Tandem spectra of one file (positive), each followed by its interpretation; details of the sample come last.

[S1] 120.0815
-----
103.055;100 [C8H7+ loss of NH3]
77.040;45
91.055;34 [C7H7+ loss of CH3N]
105.047;21
120.082;17 [precursor]
95.050;14
104.059;12
102.048;12
118.067;11
92.057;6
65.042;4
117.056;3
-----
Ion formula C8H10N+; adduct and structure open. Observed at 0.6 min.

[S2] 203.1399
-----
86.098;100 [C5H12N+]
132.103;23 [C6H14NO2+ loss of C3H5NO]
130.065;23
84.082;11 [C5H10N+]
157.078;11
72.083;9
175.121;8
70.066;5 [C4H8N+]
159.094;5
110.097;4 [C7H12N+ loss of C2H7NO3]
116.071;4 [C5H10NO2+ loss of C4H9NO]
146.064;4
110.071;4
123.081;4
109.066;4
107.085;4
112.087;4
130.100;4
156.063;3
87.101;3
98.061;3
131.071;3
132.077;3
-----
Ion formula C9H19N2O3+; adduct and structure open. Class: Carboxylic acids and derivatives. Observed at 0.8 min.
Chance of each structure for C9H18N2O3 [M+H]+: Ala-Ile, CCC(C)C(NC(=O)C(C)N)C(=O)O (0.12) | Ala-Leu, CC(C)CC(NC(=O)C(C)N)C(=O)O (0.06) | something else (0.82)

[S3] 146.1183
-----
100.113;100 [C6H14N+ loss of CH2O2]
85.089;38
84.082;16 [C5H10N+ loss of C2H6O2]
86.097;14 [C5H12N+ loss of C2H4O2]
70.067;9
101.116;7
72.081;3
146.117;2 [precursor]
84.046;2
128.108;2
-----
Ion formula C7H16NO2+; adduct and structure open. Observed at 0.3 min.

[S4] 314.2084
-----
110.072;100
314.208;50 [precursor]
268.203;48 [C14H26N3O2+ loss of CH2O2]
156.077;33
95.061;9 [C5H7N2+]
269.199;7
111.076;6
93.045;5 [C5H5N2+]
270.218;3
123.083;3
83.062;3
112.087;3
142.086;3
138.092;2
141.104;2
253.191;2
157.082;2
240.185;2
169.136;2
130.087;2
-----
Ion formula C15H28N3O4+; adduct and structure open. Observed at 1.6 min.

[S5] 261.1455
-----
84.045;100 [C4H6NO+]
86.098;62 [C5H12N+]
132.103;32 [C6H14NO2+]
197.130;27 [C10H17N2O2+ loss of CH2O2 + H2O]
102.055;16 [C4H8NO2+]
110.072;11
130.089;7
85.052;7
136.074;6 [C8H10NO+]
120.084;5
141.070;5
243.136;5
147.082;5
87.100;5
158.093;5
116.073;5
144.066;4 [C6H10NO3+]
123.082;4 [C8H11O+]
72.081;4 [C4H10N+]
143.118;4
129.105;4
147.113;4
158.060;4
133.105;4
168.102;4
132.081;3
169.089;3
198.140;3
185.102;3
84.083;3
109.065;3
232.076;3
203.038;3
214.147;3
130.067;3
222.072;3
-----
Likely formula C11H20N2O5 ([M+H]+, ion C11H21N2O5+). Observed at 0.9 min.
Chance of each structure for C11H20N2O5 [M+H]+: Glu-Leu, CC(C)CC(NC(=O)C(N)CCC(=O)O)C(=O)O (0.50) | glutamylisoleucine, CCC(C)C(NC(=O)C(N)CCC(=O)O)C(=O)O (0.04) | something else (0.46)

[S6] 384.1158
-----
252.074;100 [C9H10N5O4+]
162.078;21
188.057;15
136.063;15
192.053;14
234.065;14
253.077;11
206.068;11
84.084;4
130.066;4
84.045;3
148.064;3
120.082;3
193.054;3
158.092;3
162.056;3
212.102;3
215.137;2
167.082;2
155.083;2
254.077;2
384.115;2 [precursor]
183.061;2
239.119;2
72.081;2
370.205;2
207.074;2
-----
[M+H]+ of S-N6-succinyladenosine (C14H17N5O8); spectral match. c1(NC(CC(=O)O)C(=O)O)ncnc2c1ncn2C1OC(CO)C(O)C1O. Observed at 1.2 min.

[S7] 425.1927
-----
389.173;100 [C20H25N2O6+ loss of 2 H2O]
214.109;51
196.098;32 [C10H14NO3+]
232.120;18
390.173;17
179.033;16 [C9H7O4+]
263.138;14 [C14H19N2O3+]
102.055;10 [C4H8NO2+]
140.074;9
122.072;8
152.076;8
84.047;8
233.124;8
120.080;7 [C8H10N+]
178.052;7
86.096;7 [C5H12N+]
341.149;7 [C19H21N2O4+ loss of CH8O4]
151.038;7 [C8H7O3+]
224.090;7 [C11H14NO4+]
252.100;6
292.120;6
231.063;6 [C13H11O4+]
178.088;6
196.062;6 [C9H10NO4+]
337.137;6 [C16H21N2O6+ loss of C4H8O2]
158.096;6 [C11H12N+]
345.152;6 [C16H25O8+ loss of C4H4N2]
261.126;6 [C19H17O+]
407.181;6 [C20H27N2O7+ loss of H2O]
343.170;6 [C17H27O7+ loss of C3H2N2O]
143.093;5
130.086;5 [C6H12NO2+]
134.054;5
175.119;5
198.093;5
197.132;5 [C15H17+]
-----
Likely formula C20H28N2O8 ([M+H]+, ion C20H29N2O8+). Observed at 2.0 min.
Chance of each structure for C20H28N2O8 [M+H]+: O=C(O)C(Cc1ccccc1)NC(=O)C1CCCN1CC(=O)C(O)C(O)C(O)CO (in silico) (0.18) | O=C(O)C(Cc1ccccc1)NC(=O)C1CCCN1CC1(O)OC(CO)C(O)C1O (in silico) (0.06) | something else (0.76)

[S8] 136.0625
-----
119.036;100 [C5H3N4+ loss of NH3]
136.062;56 [precursor]
92.025;15 [C4H2N3+ loss of CH4N2]
120.039;7
94.041;5 [C4H4N3+ loss of CH2N2]
109.051;4 [C4H5N4+ loss of HCN]
93.045;3
121.040;2
-----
Putatively Adenine (C5H5N5, [M+H]+): c12nc[nH]c1ncnc2N. Observed at 0.3 min.

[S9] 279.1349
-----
136.077;100 [C8H10NO+]
91.055;28 [C7H7+]
119.050;22 [C8H7O+]
116.071;15 [C5H10NO2+]
70.068;10
123.081;10
84.082;9 [C5H10N+]
147.111;8
130.088;7
129.102;7
86.097;6 [C5H12N+]
175.122;6
110.071;6
84.045;6 [C4H6NO+]
130.065;5
233.167;5
120.081;4 [C8H10N+]
132.085;4
114.055;4 [C5H8NO2+]
150.056;4
147.041;4 [C4H7N2O4+]
109.061;3
139.077;3
85.029;3
155.089;3
118.066;3 [C8H8N+]
132.048;3
72.083;3
172.072;3
197.072;3
102.059;3
107.049;3
156.087;3
158.092;3
133.026;3
158.059;3
-----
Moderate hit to tyrosyl-proline, NC(Cc1ccc(O)cc1)C(=O)N1CCCC1C(=O)O; C14H18N2O4 as [M+H]+. The formula is firmer than the structure. Observed at 1.0 min.

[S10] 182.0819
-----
91.055;100 [C7H7+ benzyl/tropylium]
136.076;65 [C8H10NO+ tyrosine immonium]
119.050;60 [C8H7O+ loss of CH5NO2]
123.045;45 [C7H7O2+ loss of C2H5NO]
95.050;37 [C6H7O+ loss of C3H5NO2]
107.050;18 [C7H7O+ hydroxybenzyl]
77.039;8 [C6H5+ phenyl]
84.082;7
118.066;7 [C8H8N+ loss of CH2O2 + H2O]
147.044;6 [C9H7O2+ loss of H2O + NH3]
92.059;6
120.054;5
109.066;4 [C7H9O+ loss of C2H3NO2]
137.080;4
124.048;3
103.055;3 [C8H7+ loss of CH5NO3]
117.058;3
65.040;3 [C5H5+]
163.062;3
146.034;3
105.046;2
96.052;2
-----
Putatively Tyrosine (C9H11NO3, [M+H]+): NC(Cc1ccc(O)cc1)C(=O)O. Observed at 0.4 min.

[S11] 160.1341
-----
114.128;100 [C7H16N+ loss of CH2O2]
84.082;41 [C5H10N+ loss of C3H8O2]
85.090;23
86.097;13 [C5H12N+ loss of C3H6O2]
99.057;12
115.054;11
103.057;9
70.068;8
84.046;5
106.072;5
120.082;4
73.066;4
-----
Ion formula C8H18NO2+; adduct and structure open. Class: Carboxylic acids and derivatives. Observed at 0.5 min.

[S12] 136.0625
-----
119.036;100 [C5H3N4+ loss of NH3]
136.063;48 [precursor]
92.025;18 [C4H2N3+ loss of CH4N2]
93.046;9
120.039;7
94.041;5 [C4H4N3+ loss of CH2N2]
121.040;5
109.051;4 [C4H5N4+ loss of HCN]
110.036;3
-----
Putatively Adenine (C5H5N5, [M+H]+): Nc1ncnc2[nH]cnc12. Observed at 0.3 min.

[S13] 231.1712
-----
72.082;100 [C4H10N+]
116.071;48 [C5H10NO2+]
86.098;40
70.067;16 [C4H8N+]
212.161;8
73.086;7
132.102;7 [C6H14NO2+ loss of C5H9NO]
130.066;7
194.152;6
151.071;4
158.090;4
-----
Likely formula C11H22N2O3 ([M+H]+, ion C11H23N2O3+). Observed at 1.7 min.

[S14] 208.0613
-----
162.056;100 [C9H8NO2+ loss of CH2O2]
144.045;52 [C9H6NO+ loss of CH2O2 + H2O]
148.040;10 [C8H6NO2+ loss of C2H4O2]
134.061;9 [C8H8NO+ loss of C2H2O3]
120.082;6 [C8H10N+ loss of C2O4]
163.058;6
107.051;6 [C7H7O+]
116.050;6 [C8H6N+ loss of C2H4O4]
145.049;5
84.082;2
206.047;2
-----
Likely formula C10H9NO4 ([M+H]+, ion C10H10NO4+). Observed at 1.0 min.
Chance of each structure for C10H9NO4 [M+H]+: 2-(7-hydroxy-2-oxo-1,3-dihydroindol-3-yl)acetic acid, O=C(O)CC1C(=O)Nc2c(O)cccc21 (0.14) | 2-(6-hydroxy-2-oxo-1,3-dihydroindol-3-yl)acetic acid, O=C(O)CC1C(=O)Nc2cc(O)ccc21 (0.05) | 2-(5-hydroxy-2-oxo-1,3-dihydroindol-3-yl)acetic acid, O=C(O)CC1C(=O)Nc2ccc(O)cc21 (in silico) (0.03) | something else (0.78)

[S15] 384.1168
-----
252.073;100 [C9H10N5O4+]
162.079;34
234.063;27 [C9H8N5O3+]
136.070;18
206.068;16
253.079;15
192.054;13
188.062;12
129.066;9
120.083;8
101.072;7
110.073;7
201.123;6
163.082;6
173.093;6
84.081;6
195.079;5
322.176;5
189.090;5
189.064;5
155.090;5
140.069;5
254.190;5
153.071;5
170.059;5
215.139;5
235.144;5
211.147;5
235.066;5
242.107;4
243.131;4
167.106;4
84.043;4
-----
[M+H]+ of C14H17N5O8. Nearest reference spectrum S-N6-succinyladenosine, c1nc(NC(CC(=O)O)C(=O)O)c2ncn(C3OC(CO)C(O)C3O)c2n1; the fit is partial, so an isomer is as likely. Observed at 1.2 min.

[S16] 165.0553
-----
95.050;100 [C6H7O+ loss of C3H2O2]
77.039;48 [C6H5+ loss of C3H4O3]
149.047;45
91.055;44 [C7H7+ loss of C2H2O3]
119.050;43 [C8H7O+ loss of CH2O2]
123.044;41 [C7H7O2+ loss of C2H2O]
105.045;19
120.056;19
94.041;14
103.055;13 [C8H7+ loss of CH2O3]
135.030;12
96.054;10
65.039;8 [C5H5+]
84.084;7
110.035;7
150.051;7
132.046;7
92.058;6
70.067;5
147.032;5
84.962;4
121.061;4
-----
Ion formula C9H9O3+; adduct and structure open. Observed at 0.4 min.

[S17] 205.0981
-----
118.066;100 [C8H8N+ loss of C3H5NO2]
146.061;91 [C9H8NO+ loss of C2H5NO]
144.081;39 [C10H10N+ loss of CH3NO2]
143.074;38
132.082;28 [C9H10N+ loss of C2H3NO2]
142.066;24 [C10H8N+ loss of CH5NO2]
170.061;20 [C11H8NO+ loss of H2O + NH3]
130.066;18 [C9H8N+ indolylmethyl (quinolinium)]
115.055;17 [C9H7+ loss of C2H6N2O2]
188.071;15 [C11H10NO2+ loss of NH3]
159.092;14 [C10H11N2+ tryptophan immonium]
117.060;12
119.069;8
91.055;8 [C7H7+]
147.064;6
160.078;3
155.061;3
116.057;3
145.085;3
131.070;3
171.064;2
-----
Neutral formula C11H12N2O2 ([M+H]+); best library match Tryptophan, SMILES c1(CC(N)C(=O)O)c[nH]c2ccccc12. Observed at 1.2 min.

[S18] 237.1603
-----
120.081;100 [C8H10N+]
121.066;91 [C8H9O+]
149.060;64 [C9H9O2+ loss of C4H12N2]
220.134;28 [C13H18NO2+ loss of NH3]
107.050;25 [C7H7O+]
72.082;18 [C4H10N+]
122.069;11
103.055;10 [C8H7+]
166.087;9 [C9H12NO2+ loss of C4H9N]
84.082;6 [C5H10N+]
93.069;6 [C7H9+]
150.063;4
123.081;4
104.058;3
131.051;3
108.054;3
221.137;2
167.091;2
137.097;2
147.049;2
-----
Likely formula C13H20N2O2 ([M+H]+, ion C13H21N2O2+). Observed at 1.3 min.
Chance of each structure for C13H20N2O2 [M+H]+: NCCCCNC(=O)CCc1cccc(O)c1 (in silico) (0.17) | N-(4-aminobutyl)-3-(2-hydroxyphenyl)propanamide, NCCCCNC(=O)CCc1ccccc1O (0.05) | something else (0.78)

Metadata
Organism: Mus musculus
Mass spectrometer: maXis
Preparation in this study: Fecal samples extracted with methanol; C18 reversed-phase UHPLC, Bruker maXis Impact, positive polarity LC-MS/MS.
Material: feces
Extract: methanol
Method: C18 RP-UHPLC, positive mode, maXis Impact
Dataset: SEED Mouse Fecal
